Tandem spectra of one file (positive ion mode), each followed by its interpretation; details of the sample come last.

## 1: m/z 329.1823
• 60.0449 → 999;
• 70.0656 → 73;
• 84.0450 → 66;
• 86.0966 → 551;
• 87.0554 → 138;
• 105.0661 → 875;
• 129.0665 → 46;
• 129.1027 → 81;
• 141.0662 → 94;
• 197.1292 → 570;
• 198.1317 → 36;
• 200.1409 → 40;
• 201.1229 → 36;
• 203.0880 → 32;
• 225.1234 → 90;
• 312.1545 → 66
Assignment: Ion C14H25N4O5+, likely [M+H]+ of C14H24N4O5; structure open. Estimated probability 0.90. tR 71 s.
Assigned peaks: 60.0449 = C2H6NO+; 70.0656 = C4H8N+; 84.0450 = C4H6NO+; 86.0966 = C5H12N+; 87.0554 = C3H7N2O+; 105.0661 = C3H9N2O2+; 129.0665 = C5H9N2O2+; 129.1027 = C6H13N2O+; 141.0662 = C6H9N2O2+; 197.1292 = C10H17N2O2+; 225.1234 = C11H17N2O3+; 312.1545 = C14H22N3O5+ (loss of NH3)
Ranked candidates for C14H24N4O5 [M+H]+: 0.10 CC(C)CC(NC(=O)C1CCC(=O)N1)C(=O)NC(CO)C(N)=O (in silico); 0.90 none of these

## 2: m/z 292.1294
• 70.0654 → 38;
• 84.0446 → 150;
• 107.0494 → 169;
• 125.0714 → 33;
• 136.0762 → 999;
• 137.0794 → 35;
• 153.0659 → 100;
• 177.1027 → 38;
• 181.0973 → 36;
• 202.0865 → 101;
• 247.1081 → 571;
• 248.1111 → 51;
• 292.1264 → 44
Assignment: Ion formula probably C14H18N3O4+. Likely class: Carboxylic acids and derivatives. Estimated probability 0.76. tR 39 s.
Assigned peaks: 84.0446 = C4H6NO+; 107.0494 = C7H7O+; 136.0762 = C8H10NO+; 153.0659 = C7H9N2O2+; 202.0865 = C12H12NO2+ (loss of C2H6N2O2); 247.1081 = C13H15N2O3+ (loss of CH3NO); 292.1264 = precursor

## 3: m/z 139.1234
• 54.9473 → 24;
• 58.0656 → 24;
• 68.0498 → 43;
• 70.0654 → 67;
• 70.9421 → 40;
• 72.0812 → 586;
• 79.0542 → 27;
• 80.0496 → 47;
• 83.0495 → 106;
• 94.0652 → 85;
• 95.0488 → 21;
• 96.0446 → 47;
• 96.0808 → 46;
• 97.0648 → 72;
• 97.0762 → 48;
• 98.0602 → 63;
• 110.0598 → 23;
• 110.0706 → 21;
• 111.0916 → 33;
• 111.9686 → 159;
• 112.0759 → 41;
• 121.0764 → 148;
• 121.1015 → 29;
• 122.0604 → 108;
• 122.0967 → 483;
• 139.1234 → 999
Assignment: Ion formula C8H15N2+; adduct and structure open. Estimated probability 1.00. tR 41 s.
Assigned peaks: 58.0656 = C3H8N+ (loss of C5H7N); 68.0498 = C4H6N+ (loss of C4H9N); 70.0654 = C4H8N+ (loss of C4H7N); 72.0812 = C4H10N+ (loss of C4H5N); 79.0542 = C6H7+ (loss of C2H8N2); 80.0496 = C5H6N+ (loss of C3H9N); 94.0652 = C6H8N+ (loss of C2H7N); 96.0808 = C6H10N+ (loss of C2H5N); 97.0762 = C5H9N2+ (loss of C3H6); 111.0916 = C6H11N2+ (loss of C2H4); 122.0967 = C8H12N+ (loss of NH3); 139.1234 = precursor
Ranked candidates for C8H14N2 [M+H]+: 0.25 4-pyrrol-1-ylbutan-1-amine, NCCCCn1cccc1; 0.75 none of these

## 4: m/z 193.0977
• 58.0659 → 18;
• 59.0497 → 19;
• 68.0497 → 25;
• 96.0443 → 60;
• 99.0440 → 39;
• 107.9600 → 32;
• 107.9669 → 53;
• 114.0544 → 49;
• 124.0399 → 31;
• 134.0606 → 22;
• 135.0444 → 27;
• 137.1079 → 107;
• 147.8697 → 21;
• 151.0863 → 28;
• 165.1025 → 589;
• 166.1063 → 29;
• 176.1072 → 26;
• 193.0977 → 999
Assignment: Ion formula probably C10H13N2O2+. Estimated probability 0.65. tR 65 s.
Assigned peaks: 68.0497 = C4H6N+; 96.0443 = C5H6NO+ (loss of C5H7NO); 99.0440 = C5H7O2+ (loss of C5H6N2); 114.0544 = C5H8NO2+ (loss of C5H5N); 124.0399 = C6H6NO2+ (loss of C4H7N); 135.0444 = C8H7O2+ (loss of C2H6N2); 137.1079 = C8H13N2+ (loss of C2O2); 151.0863 = C8H11N2O+ (loss of C2H2O); 165.1025 = C9H13N2O+ (loss of CO); 193.0977 = precursor

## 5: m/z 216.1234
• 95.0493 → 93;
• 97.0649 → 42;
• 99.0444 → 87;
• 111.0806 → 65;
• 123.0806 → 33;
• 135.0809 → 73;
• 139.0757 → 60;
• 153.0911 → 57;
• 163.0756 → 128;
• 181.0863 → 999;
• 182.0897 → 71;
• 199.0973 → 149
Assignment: Ion C10H18NO4+, likely [M+NH4]+ of C10H14O4; structure open. Estimated probability 0.97. tR 128 s.
Assigned peaks: 95.0493 = C6H7O+; 97.0649 = C6H9O+; 99.0444 = C5H7O2+; 111.0806 = C7H11O+; 135.0809 = C9H11O+ (loss of CH7NO3); 139.0757 = C8H11O2+ (loss of C2H7NO2); 153.0911 = C9H13O2+ (loss of CH5NO2); 163.0756 = C10H11O2+ (loss of 2 H2O + NH3); 181.0863 = C10H13O3+ (loss of H2O + NH3); 199.0973 = C10H15O4+ (loss of NH3)
Ranked candidates for C10H14O4 [M+NH4]+: 0.15 1-(2-methyl-5-oxooxolan-2-yl)pentane-1,4-dione, CC(=O)CCC(=O)C1(C)CCC(=O)O1; 0.03 5-methyl-5-[(5-oxooxolan-2-yl)methyl]oxolan-2-one, CC1(CC2CCC(=O)O2)CCC(=O)O1; 0.82 none of these

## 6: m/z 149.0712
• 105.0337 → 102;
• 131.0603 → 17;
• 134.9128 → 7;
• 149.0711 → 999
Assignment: Ion C8H9N2O+, likely [M+H]+ of C8H8N2O; structure open. Estimated probability 0.91. tR 138 s.
Assigned peaks: 105.0337 = C7H5O+ (loss of CH4N2); 131.0603 = C8H7N2+ (loss of H2O); 149.0711 = precursor

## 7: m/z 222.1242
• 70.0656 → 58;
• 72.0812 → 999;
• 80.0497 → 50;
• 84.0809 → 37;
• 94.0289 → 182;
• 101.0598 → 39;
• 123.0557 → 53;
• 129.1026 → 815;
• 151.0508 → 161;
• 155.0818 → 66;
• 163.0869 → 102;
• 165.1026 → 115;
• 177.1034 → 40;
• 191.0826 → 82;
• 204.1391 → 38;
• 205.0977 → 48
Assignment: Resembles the [M+H]+ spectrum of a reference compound (O=C(NCC(=O)N1CCCC1)Nc1ccc2ccccc2c1, m/z 298.1550); the precursor differs by -C6H4. Formula C11H15N3O2, [M+H]+. The link is tentative. tR 134 s.
Assigned peaks: 70.0656 = C4H8N+; 72.0812 = C4H10N+; 84.0809 = C5H10N+; 123.0557 = C6H7N2O+ (loss of C5H9NO); 129.1026 = C6H13N2O+ (loss of C5H3NO); 151.0508 = C7H7N2O2+ (loss of C4H9N); 155.0818 = C7H11N2O2+ (loss of C4H5N)

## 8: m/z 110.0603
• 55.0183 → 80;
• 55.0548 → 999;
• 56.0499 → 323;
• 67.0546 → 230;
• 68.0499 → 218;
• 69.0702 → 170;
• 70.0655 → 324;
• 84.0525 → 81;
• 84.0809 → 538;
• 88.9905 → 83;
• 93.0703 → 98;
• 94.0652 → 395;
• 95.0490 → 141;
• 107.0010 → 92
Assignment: Ion formula C6H8NO+; adduct and structure open. Estimated probability 1.00. tR 49 s.
Assigned peaks: 55.0183 = C3H3O+ (loss of C3H5N); 55.0548 = C4H7+ (loss of C2HNO); 56.0499 = C3H6N+ (loss of C3H2O); 67.0546 = C5H7+ (loss of HNCO); 68.0499 = C4H6N+ (loss of C2H2O)

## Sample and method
Sample origin: Homo sapiens
Instrument: Q Exactive
Preparation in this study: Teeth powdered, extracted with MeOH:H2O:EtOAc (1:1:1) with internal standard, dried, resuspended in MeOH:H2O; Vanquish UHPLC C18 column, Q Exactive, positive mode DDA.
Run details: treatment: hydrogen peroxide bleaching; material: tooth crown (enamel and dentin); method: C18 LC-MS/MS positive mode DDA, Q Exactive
Dataset: phase 3 300 human teeth samples
